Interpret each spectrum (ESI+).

{"title": "F1", "parentMz": 269.2257, "chargeState": "1+", "mz_array": [79.936,139.022,157.101,171.117,188.810,269.226], "intensity_array": [6,6,14,15,7,100], "annotation": ["","","C12H13+","C13H15+ (C7H14 lost)","","precursor"]}
Result: Ion formula C20H29+; adduct and structure open. Confidence 0.92. Elutes at 7.8 min.

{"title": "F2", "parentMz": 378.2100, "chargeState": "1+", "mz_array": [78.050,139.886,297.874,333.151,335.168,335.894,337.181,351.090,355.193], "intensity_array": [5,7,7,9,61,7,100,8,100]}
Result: Unassigned. Elutes at 8.4 min.

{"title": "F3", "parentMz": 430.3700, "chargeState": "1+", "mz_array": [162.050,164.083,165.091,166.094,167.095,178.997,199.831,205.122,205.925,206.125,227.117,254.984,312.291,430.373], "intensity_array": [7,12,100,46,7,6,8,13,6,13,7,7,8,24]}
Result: No annotation. Elutes at 8.8 min.

{"title": "F4", "parentMz": 436.3202, "chargeState": "1+", "mz_array": [160.075,188.108,217.146,324.196,336.194,364.227,365.230,380.258,436.320], "intensity_array": [3,6,12,5,31,100,6,53,50], "annotation": ["","C12H14NO+","C14H19NO+•","C21H26NO2+","C22H26NO2+","C24H30NO2+ (C5H12 lost)","","C25H34NO2+ (C4H8 lost)","precursor"]}
Result: Formula C29H41NO2 ([M+H]+), rings plus double bonds: 10. No structure assigned. Elutes at 9.2 min.

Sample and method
Source: Mus musculus
Instrument: Q Exactive
Strain: C57BL/6N
Material: feces
Latitude and longitude as deposited: 40.10 N, 107.25 W
Treatment: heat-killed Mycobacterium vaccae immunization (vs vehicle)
Setting: normal light:dark cycle
Time: day -1
Method: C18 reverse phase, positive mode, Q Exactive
Social defeat: SD
Study: ONR Primary - Stool
Tags: GNPS, stool, sleep, metabolomics
Accession: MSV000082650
